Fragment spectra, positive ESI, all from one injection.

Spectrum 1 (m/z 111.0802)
55.0179|86 (C3H3O+ (C4H8 lost)) / 55.0543|200 (C4H7+ (C3H4O lost)) / 67.0542|45 (C5H7+ (C2H4O lost)) / 69.0698|296 (C5H9+ (C2H2O lost)) / 83.0490|147 (C5H7O+ (C2H4 lost)) /
83.0602|103 / 91.0541|64 / 93.0698|188 (C7H9+ (H2O lost)) / 97.0076|77 / 111.0803|999 (C7H11O+ (precursor))
Ion formula C7H11O+; adduct and structure open. Confidence 1.00. RT 0.2 min.

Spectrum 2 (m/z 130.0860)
56.0495|37 (C3H6N+ (C3H6O2 lost)) / 57.0699|40 (C4H9+ (C2H3NO2 lost)) / 58.0652|39 (C3H8N+ (C3H4O2 lost)) / 71.0491|85 (C4H7O+ (C2H5NO lost)) / 74.0964|36 (C4H12N+ (C2O2 lost)) /
88.0755|94 (C4H10NO+ (C2H2O lost)) / 98.0598|151 (C5H8NO+ (CH4O lost)) / 102.0911|83 (C5H12NO+ (CO lost)) / 117.9794|34 / 130.0861|999 (C6H12NO2+ (precursor))
Ion formula C6H12NO2+; adduct and structure open. Confidence 1.00. RT 0.2 min.

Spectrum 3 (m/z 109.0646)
55.0543|52 (C4H7+ (C3H2O lost)) / 67.0542|999 (C5H7+ (C2H2O lost)) / 72.9370|74 / 79.0541|108 (C6H7+ (CH2O lost)) / 81.0698|434 (C6H9+ (CO lost)) /
90.9475|35 / 91.0541|44 (C7H7+ (H2O lost)) / 94.0412|110 (C6H6O+•) / 107.0488|36 / 109.0647|863 (C7H9O+ (precursor))
Ion formula C7H9O+; adduct and structure open. Confidence 1.00. RT 0.3 min.

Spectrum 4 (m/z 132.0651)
56.0496|55 (C3H6N+ (C2H4O3 lost)) / 57.0336|231 (C3H5O+ (C2H5NO2 lost)) / 58.0288|81 (C2H4NO+ (C3H6O2 lost)) / 72.0443|134 (C3H6NO+ (C2H4O2 lost)) / 84.0443|83 (C4H6NO+ (CH4O2 lost)) /
86.0598|82 (C4H8NO+ (CH2O2 lost)) / 104.0706|33 (C4H10NO2+ (CO lost)) / 114.0549|57 (C5H8NO2+ (H2O lost)) / 115.0500|33 / 132.0653|999 (C5H10NO3+ (precursor))
Likely formula C5H9NO3 ([M+H]+, ion C5H10NO3+). Confidence 0.73. RT 0.4 min.
Structure candidates for C5H9NO3 [M+H]+, most likely first: 0.06 [2-(hydroxymethyl)-4,5-dihydro-1,3-oxazol-4-yl]methanol, OCC1=NC(CO)CO1; 0.06 [4-(hydroxymethyl)-5H-1,3-oxazol-4-yl]methanol, OCC1(CO)COC=N1; 0.88 something else

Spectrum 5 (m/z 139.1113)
69.0333|137 (C4H5O+ (C5H10 lost)) / 69.0698|154 (C5H9+ (C4H6O lost)) / 83.0490|263 (C5H7O+ (C4H8 lost)) / 93.0697|299 (C7H9+ (C2H6O lost)) / 95.0854|127 (C7H11+ (C2H4O lost)) /
97.0647|288 (C6H9O+ (C3H6 lost)) / 121.0646|133 / 121.1010|217 (C9H13+ (H2O lost)) / 125.0707|203 / 139.1115|999 (C9H15O+ (precursor))
Ion formula C9H15O+; adduct and structure open. Confidence 0.99. RT 0.4 min.

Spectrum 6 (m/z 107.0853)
58.9427|36 / 65.0385|33 (C5H5+ (C3H6 lost)) / 79.0541|505 (C6H7+ (C2H4 lost)) / 80.0493|59 / 91.0541|638 (C7H7+ (CH4 lost)) /
93.0365|29 / 95.0490|54 / 104.9479|45 / 105.0697|333 / 107.0854|999 (C8H11+ (precursor))
Ion formula C8H11+; adduct and structure open. Confidence 1.00. RT 0.4 min.
Structure candidates for C8H12O [M+H-H2O]+, most likely first: 0.07 2,5-dimethylcyclohexa-2,4-dien-1-ol, CC1=CC=C(C)C(O)C1; 0.06 1,5-dimethylcyclohexa-2,4-dien-1-ol, CC1=CC=CC(C)(O)C1; 0.05 1,4-dimethylcyclohexa-2,4-dien-1-ol, CC1=CCC(C)(O)C=C1; 0.82 something else

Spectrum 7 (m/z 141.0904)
67.0542|118 (C5H7+ (C3H6O2 lost)) / 71.0490|156 (C4H7O+ (C4H6O lost)) / 81.0698|269 (C6H9+ (C2H4O2 lost)) / 85.0646|117 (C5H9O+ (C3H4O lost)) / 95.0490|173 (C6H7O+ (C2H6O lost)) /
95.0854|999 (C7H11+ (CH2O2 lost)) / 99.0439|138 (C5H7O2+ (C3H6 lost)) / 123.0802|341 (C8H11O+ (H2O lost)) / 123.1167|111 / 141.0907|626 (C8H13O2+ (precursor))
Ion formula C8H13O2+; adduct and structure open. Confidence 1.00. RT 0.4 min.
Structure candidates for C8H14O3 [M+H-H2O]+, most likely first: 0.10 4-keto-n-caprylic acid, CCCCC(=O)CCC(=O)O; 0.90 something else

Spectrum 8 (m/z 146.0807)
56.0496|28 (C3H6N+ (C3H6O3 lost)) / 57.0336|86 (C3H5O+ (C3H7NO2 lost)) / 68.0495|41 (C4H6N+ (C2H6O3 lost)) / 72.0443|38 (C3H6NO+ (C3H6O2 lost)) / 82.0650|52 (C5H8N+ (CH2O2 + H2O lost)) /
98.0599|120 (C5H8NO+ (CH4O2 lost)) / 100.0753|89 (C5H10NO+ (CH2O2 lost)) / 118.0649|52 / 128.0703|166 (C6H10NO2+ (H2O lost)) / 146.0808|999 (C6H12NO3+ (precursor))
Likely formula C6H11NO3 ([M+H]+, ion C6H12NO3+). Confidence 0.82. RT 0.4 min.
Structure candidates for C6H11NO3 [M+H]+, most likely first: 0.08 OCC12COCN1COC2; 0.04 2-(hydroxymethyl)-5-methyl-3,4-dihydro-2H-pyrrole-3,4-diol, CC1=NC(CO)C(O)C1O; 0.88 something else

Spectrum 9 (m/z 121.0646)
53.0387|52 (C4H5+ (C4H4O lost)) / 79.0541|26 (C6H7+ (C2H2O lost)) / 84.9595|23 / 91.0541|146 (C7H7+ (CH2O lost)) / 93.0698|370 (C7H9+ (CO lost)) /
95.0490|252 (C6H7O+ (C2H2 lost)) / 103.0541|148 (C8H7+ (H2O lost)) / 104.9479|29 / 105.0446|52 / 121.0646|999 (C8H9O+ (precursor))
Ion formula C8H9O+; adduct and structure open. Confidence 1.00. RT 0.5 min.

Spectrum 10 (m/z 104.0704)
56.0496|999 (C3H6N+ (CH4O2 lost)) / 57.0336|55 (C3H5O+ (CH5NO lost)) / 58.0652|109 (C3H8N+ (CH2O2 lost)) / 74.0600|92 (C3H8NO+ (CH2O lost)) / 76.0756|22 /
86.0599|82 (C4H8NO+ (H2O lost)) / 87.0679|24 / 104.0704|244 (C4H10NO2+ (precursor))
Ion formula C4H10NO2+; adduct and structure open. Confidence 1.00. RT 0.5 min.

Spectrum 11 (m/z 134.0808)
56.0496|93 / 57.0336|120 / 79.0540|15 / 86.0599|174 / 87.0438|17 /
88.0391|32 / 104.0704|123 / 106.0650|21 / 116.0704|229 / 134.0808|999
No confident match or formula. RT 0.5 min.

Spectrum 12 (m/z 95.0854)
53.0387|55 (C4H5+ (C3H6 lost)) / 55.0543|129 (C4H7+ (C3H4 lost)) / 65.0385|29 (C5H5+ (C2H6 lost)) / 67.0542|587 (C5H7+ (C2H4 lost)) / 77.0385|14 /
93.0697|99 / 95.0853|999 (C7H11+ (precursor))
Ion formula C7H11+; adduct and structure open. Confidence 1.00. RT 0.5 min.
Structure candidates for C7H12O [M+H-H2O]+, most likely first: 0.11 2E,4Z-Heptadien-1-ol, CCC=CC=CCO; 0.89 something else

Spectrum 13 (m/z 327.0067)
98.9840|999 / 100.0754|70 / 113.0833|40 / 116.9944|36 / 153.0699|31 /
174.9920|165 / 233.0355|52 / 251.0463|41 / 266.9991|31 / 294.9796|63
Not annotated. RT 0.6 min.

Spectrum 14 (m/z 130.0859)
56.0496|50 (C3H6N+ (C3H6O2 lost)) / 57.0700|44 (C4H9+ (C2H3NO2 lost)) / 70.0651|39 (C4H8N+ (C2H4O2 lost)) / 71.0490|52 (C4H7O+ (C2H5NO lost)) / 74.0962|38 (C4H12N+ (C2O2 lost)) /
88.0756|75 (C4H10NO+ (C2H2O lost)) / 98.0600|97 (C5H8NO+ (CH4O lost)) / 102.0911|95 (C5H12NO+ (CO lost)) / 117.9796|35 / 130.0861|999 (C6H12NO2+ (precursor))
Ion formula C6H12NO2+; adduct and structure open. Confidence 1.00. RT 0.6 min.

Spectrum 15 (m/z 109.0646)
55.0543|62 (C4H7+ (C3H2O lost)) / 67.0542|999 (C5H7+ (C2H2O lost)) / 72.9370|50 / 79.0541|81 (C6H7+ (CH2O lost)) / 81.0698|409 (C6H9+ (CO lost)) /
90.9476|38 / 91.0542|41 (C7H7+ (H2O lost)) / 94.0412|117 (C6H6O+•) / 107.0491|42 / 109.0647|864 (C7H9O+ (precursor))
Ion formula C7H9O+; adduct and structure open. Confidence 1.00. RT 0.7 min.

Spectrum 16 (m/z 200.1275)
74.0963|514 / 75.0996|220 / 89.0596|470 (C4H9O2+) / 100.0756|141 / 121.0645|773 (C8H9O+ (C2H9NO2 lost)) /
165.0909|204 (C10H13O2+ (H2O + NH3 lost)) / 172.0965|189 (C8H14NO3+ (C2H4 lost)) / 183.1014|242 (C10H15O3+ (NH3 lost)) / 186.0235|384 / 200.1274|999 (C10H18NO3+ (precursor))
Ion formula C10H18NO3+; adduct and structure open. Confidence 0.99. RT 0.7 min.

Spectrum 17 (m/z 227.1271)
89.0595|317 (C4H9O2+) / 91.0542|47 (C7H7+) / 93.0698|175 (C7H9+) / 95.0491|55 (C6H7O+) / 95.0854|75 (C7H11+) /
109.1012|53 (C8H13+) / 121.0646|999 (C8H9O+) / 121.1012|56 (C9H13+) / 133.0859|42 (C6H13O3+ (C6H6O lost)) / 165.0908|144 (C10H13O2+ (C2H6O2 lost))
Ion formula probably C12H19O4+. Confidence 0.82. RT 0.7 min.

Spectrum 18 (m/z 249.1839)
118.0775|56 / 133.1010|50 (C10H13+) / 150.0672|157 (C9H10O2+•) / 160.1246|57 / 161.0958|999 (C11H13O+ (C5H12O lost)) /
176.1192|105 (C12H16O+•) / 189.1635|31 / 193.1217|31 / 231.1737|267 (C16H23O+ (H2O lost)) / 249.1841|284 (C16H25O2+ (precursor))
Ion formula probably C16H25O2+. Confidence 0.86. RT 0.8 min.

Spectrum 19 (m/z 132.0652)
56.0495|48 (C3H6N+ (C2H4O3 lost)) / 57.0336|229 (C3H5O+ (C2H5NO2 lost)) / 58.0288|66 (C2H4NO+ (C3H6O2 lost)) / 58.0652|26 (C3H8N+ (C2H2O3 lost)) / 72.0443|132 (C3H6NO+ (C2H4O2 lost)) /
84.0442|66 (C4H6NO+ (CH4O2 lost)) / 86.0598|63 (C4H8NO+ (CH2O2 lost)) / 114.0549|71 (C5H8NO2+ (H2O lost)) / 115.0501|35 / 132.0653|999 (C5H10NO3+ (precursor))
Likely formula C5H9NO3 ([M+H]+, ion C5H10NO3+). Confidence 0.73. RT 0.8 min.
Structure candidates for C5H9NO3 [M+H]+, most likely first: 0.06 [2-(hydroxymethyl)-4,5-dihydro-1,3-oxazol-4-yl]methanol, OCC1=NC(CO)CO1; 0.06 [4-(hydroxymethyl)-5H-1,3-oxazol-4-yl]methanol, OCC1(CO)COC=N1; 0.88 something else

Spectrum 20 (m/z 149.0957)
93.0698|172 (C7H9+ (C3H4O lost)) / 107.0855|121 (C8H11+ (C2H2O lost)) / 109.0645|124 (C7H9O+ (C3H4 lost)) / 111.0230|150 / 121.0282|584 /
121.0645|834 (C8H9O+ (C2H4 lost)) / 121.1011|154 (C9H13+ (CO lost)) / 125.0021|124 / 131.0492|114 / 149.0958|999 (C10H13O+ (precursor))
Ion formula C10H13O+; adduct and structure open. Confidence 1.00. RT 0.8 min.

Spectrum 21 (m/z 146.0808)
57.0335|70 (C3H5O+ (C3H7NO2 lost)) / 72.0444|26 (C3H6NO+ (C3H6O2 lost)) / 80.0492|26 (C5H6N+ (CH6O3 lost)) / 82.0650|56 (C5H8N+ (CH2O2 + H2O lost)) / 98.0599|83 (C5H8NO+ (CH4O2 lost)) /
100.0754|63 (C5H10NO+ (CH2O2 lost)) / 110.0599|29 (C6H8NO+ (2 H2O lost)) / 118.0648|41 / 128.0704|155 (C6H10NO2+ (H2O lost)) / 146.0809|999 (C6H12NO3+ (precursor))
Likely formula C6H11NO3 ([M+H]+, ion C6H12NO3+). Confidence 0.82. RT 0.8 min.
Structure candidates for C6H11NO3 [M+H]+, most likely first: 0.08 OCC12COCN1COC2; 0.04 2-(hydroxymethyl)-5-methyl-3,4-dihydro-2H-pyrrole-3,4-diol, CC1=NC(CO)C(O)C1O; 0.88 something else

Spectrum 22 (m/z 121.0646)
53.0387|43 (C4H5+ (C4H4O lost)) / 79.0540|29 (C6H7+ (C2H2O lost)) / 84.9595|26 / 91.0541|149 (C7H7+ (CH2O lost)) / 93.0697|365 (C7H9+ (CO lost)) /
95.0490|238 (C6H7O+ (C2H2 lost)) / 103.0540|168 (C8H7+ (H2O lost)) / 104.9480|34 / 105.0446|53 / 121.0645|999 (C8H9O+ (precursor))
Ion formula C8H9O+; adduct and structure open. Confidence 1.00. RT 0.9 min.

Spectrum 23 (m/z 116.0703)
56.0496|390 (C3H6N+ (C2H4O2 lost)) / 70.0651|252 (C4H8N+ (CH2O2 lost)) / 71.0490|226 (C4H7O+ (CH3NO lost)) / 72.0807|74 (C4H10N+ (CO2 lost)) / 74.0599|88 (C3H8NO+ (C2H2O lost)) /
74.0963|358 / 84.0443|819 (C4H6NO+ (CH4O lost)) / 88.0756|999 (C4H10NO+ (CO lost)) / 99.0439|118 (C5H7O2+ (NH3 lost)) / 116.0705|726 (C5H10NO2+ (precursor))
Ion formula C5H10NO2+; adduct and structure open. Confidence 1.00. RT 0.9 min.

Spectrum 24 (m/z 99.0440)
53.0388|66 (C4H5+ (CH2O2 lost)) / 55.0543|39 (C4H7+ (CO2 lost)) / 57.0336|131 (C3H5O+ (C2H2O lost)) / 58.0652|93 / 69.0697|23 /
71.0491|759 (C4H7O+ (CO lost)) / 79.0541|28 / 81.0335|78 (C5H5O+ (H2O lost)) / 81.0698|189 / 99.0439|999 (C5H7O2+ (precursor))
Ion formula C5H7O2+; adduct and structure open. Confidence 1.00. RT 0.9 min.
Structure candidates, most likely first: 0.30 Levulinic acid, CC(=O)CCC(=O)O as [M+H-H2O]+; 0.05 2-methylbut-2-enedial, CC(C=O)=CC=O as [M+H]+; 0.03 alpha-Angelica lactone, CC1=CCC(=O)O1 as [M+H]+; 0.62 something else

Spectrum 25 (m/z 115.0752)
55.0180|195 (C3H3O+ (C3H8O lost)) / 55.0543|148 (C4H7+ (C2H4O2 lost)) / 69.0698|999 (C5H9+ (CH2O2 lost)) / 70.0731|93 / 73.0647|242 (C4H9O+ (C2H2O lost)) /
80.0574|139 / 83.0489|148 (C5H7O+ (CH4O lost)) / 87.0439|228 (C4H7O2+ (C2H4 lost)) / 97.0646|447 (C6H9O+ (H2O lost)) / 97.0839|101
Likely formula C6H10O2 ([M+H]+, ion C6H11O2+). Confidence 0.98. RT 1.0 min.
Structure candidates for C6H10O2 [M+H]+, most likely first: 0.26 Caprolactone, O=C1CCCCCO1; 0.09 3-hexenoic acid, CCC=CCC(=O)O; 0.04 5-Hexanolide, CC1CCCC(=O)O1; 0.04 4-Methyl-2-pentenoic acid, CC(C)C=CC(=O)O; 0.57 something else

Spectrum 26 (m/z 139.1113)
69.0333|121 (C4H5O+ (C5H10 lost)) / 69.0698|151 (C5H9+ (C4H6O lost)) / 83.0490|305 (C5H7O+ (C4H8 lost)) / 93.0697|286 (C7H9+ (C2H6O lost)) / 95.0854|145 (C7H11+ (C2H4O lost)) /
97.0646|344 (C6H9O+ (C3H6 lost)) / 121.0648|112 / 121.1009|267 (C9H13+ (H2O lost)) / 125.0708|187 / 139.1114|999 (C9H15O+ (precursor))
Ion formula C9H15O+; adduct and structure open. Confidence 0.99. RT 1.0 min.

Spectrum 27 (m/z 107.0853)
65.0384|41 (C5H5+ (C3H6 lost)) / 75.9452|23 / 79.0541|493 (C6H7+ (C2H4 lost)) / 80.0493|64 / 91.0541|560 (C7H7+ (CH4 lost)) /
93.0365|22 / 95.0492|42 / 104.9479|41 / 105.0697|263 / 107.0854|999 (C8H11+ (precursor))
Ion formula C8H11+; adduct and structure open. Confidence 1.00. RT 1.0 min.
Structure candidates for C8H12O [M+H-H2O]+, most likely first: 0.07 2,5-dimethylcyclohexa-2,4-dien-1-ol, CC1=CC=C(C)C(O)C1; 0.06 1,5-dimethylcyclohexa-2,4-dien-1-ol, CC1=CC=CC(C)(O)C1; 0.05 1,4-dimethylcyclohexa-2,4-dien-1-ol, CC1=CCC(C)(O)C=C1; 0.82 something else

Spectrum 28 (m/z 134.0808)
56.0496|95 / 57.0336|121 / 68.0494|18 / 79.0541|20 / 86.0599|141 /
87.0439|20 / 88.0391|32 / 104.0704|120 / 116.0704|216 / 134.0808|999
No annotation. RT 1.1 min.

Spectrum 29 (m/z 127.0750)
71.0490|214 (C4H7O+ (C3H4O lost)) / 81.0698|999 (C6H9+ (CH2O2 lost)) / 85.0284|229 (C4H5O2+ (C3H6 lost)) / 85.0647|415 (C5H9O+ (C2H2O lost)) / 98.9840|232 /
99.0804|235 (C6H11O+ (CO lost)) / 109.0283|185 / 109.0646|580 (C7H9O+ (H2O lost)) / 109.1011|316 / 127.0753|704 (C7H11O2+ (precursor))
Ion formula C7H11O2+; adduct and structure open. Confidence 1.00. RT 1.1 min.

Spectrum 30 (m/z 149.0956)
93.0698|189 (C7H9+ (C3H4O lost)) / 107.0853|175 (C8H11+ (C2H2O lost)) / 109.0646|99 (C7H9O+ (C3H4 lost)) / 111.0229|161 / 121.0282|571 /
121.0645|723 (C8H9O+ (C2H4 lost)) / 125.0024|161 / 131.0490|108 / 139.0179|114 / 149.0958|999 (C10H13O+ (precursor))
Ion formula C10H13O+; adduct and structure open. Confidence 1.00. RT 1.2 min.

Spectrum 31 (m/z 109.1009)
55.0544|50 (C4H7+ (C4H6 lost)) / 67.0542|759 (C5H7+ (C3H6 lost)) / 72.9370|56 / 79.0541|81 (C6H7+ (C2H6 lost)) / 81.0698|351 (C6H9+ (C2H4 lost)) /
90.9476|39 / 91.0541|27 / 94.0412|89 / 107.0854|28 / 109.1010|999 (C8H13+ (precursor))
Ion formula C8H13+; adduct and structure open. Confidence 1.00. RT 1.3 min.

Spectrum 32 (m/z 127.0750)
71.0491|260 (C4H7O+ (C3H4O lost)) / 81.0697|999 (C6H9+ (CH2O2 lost)) / 85.0283|170 (C4H5O2+ (C3H6 lost)) / 85.0646|421 (C5H9O+ (C2H2O lost)) / 98.9840|238 /
99.0802|267 (C6H11O+ (CO lost)) / 109.0647|542 (C7H9O+ (H2O lost)) / 109.1010|277 / 113.0187|170 / 127.0752|708 (C7H11O2+ (precursor))
Ion formula C7H11O2+; adduct and structure open. Confidence 1.00. RT 1.4 min.

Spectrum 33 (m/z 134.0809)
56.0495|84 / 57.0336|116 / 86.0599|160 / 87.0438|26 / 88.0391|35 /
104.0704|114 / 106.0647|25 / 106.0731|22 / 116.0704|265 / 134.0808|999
Not annotated. RT 1.5 min.

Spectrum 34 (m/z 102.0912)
56.0496|34 (C3H6N+ (C2H6O lost)) / 57.0700|23 (C4H9+ (CH3NO lost)) / 58.0652|93 (C3H8N+ (C2H4O lost)) / 60.0445|15 (C2H6NO+ (C3H6 lost)) / 72.0806|15 (C4H10N+ (CH2O lost)) /
74.0599|163 (C3H8NO+ (C2H4 lost)) / 74.0963|141 (C4H12N+ (CO lost)) / 84.0806|12 (C5H10N+ (H2O lost)) / 85.0283|23 / 102.0912|999 (C5H12NO+ (precursor))
Ion formula C5H12NO+; adduct and structure open. Confidence 1.00. RT 1.6 min.

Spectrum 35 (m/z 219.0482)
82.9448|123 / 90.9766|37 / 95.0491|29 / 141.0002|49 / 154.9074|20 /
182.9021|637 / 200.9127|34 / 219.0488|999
Not annotated. RT 1.7 min.

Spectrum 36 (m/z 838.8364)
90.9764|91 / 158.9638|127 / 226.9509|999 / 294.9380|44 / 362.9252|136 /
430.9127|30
Not annotated. RT 1.8 min.

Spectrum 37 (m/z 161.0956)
105.0698|30 (C8H9+ (C3H4O lost)) / 114.9480|12 / 118.9543|21 / 119.0854|39 (C9H11+ (C2H2O lost)) / 132.9585|34 /
133.0646|396 (C9H9O+ (C2H4 lost)) / 133.1009|29 (C10H13+ (CO lost)) / 143.0854|17 (C11H11+ (H2O lost)) / 146.9740|40 / 161.0958|999 (C11H13O+ (precursor))
Ion formula C11H13O+; adduct and structure open. Confidence 1.00. RT 1.9 min.

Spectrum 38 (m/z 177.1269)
59.0492|129 (C3H7O+) / 119.0851|26 (C9H11+ (C3H6O lost)) / 121.1010|36 (C9H13+ (C3H4O lost)) / 131.0852|35 (C10H11+ (C2H6O lost)) / 135.1167|18 (C10H15+ (C2H2O lost)) /
149.0231|123 / 149.0961|38 (C10H13O+ (C2H4 lost)) / 159.0800|45 / 159.1166|106 (C12H15+ (H2O lost)) / 177.1271|999 (C12H17O+ (precursor))
Ion formula C12H17O+; adduct and structure open. Confidence 1.00. RT 2.0 min.

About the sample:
Acquired on: Q Exactive HF
Method: LC-HRMS Q Exactive HF, positive mode
Setting: river, Luxembourg monitoring
Extract: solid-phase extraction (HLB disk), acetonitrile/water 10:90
Material: river surface water
Dataset: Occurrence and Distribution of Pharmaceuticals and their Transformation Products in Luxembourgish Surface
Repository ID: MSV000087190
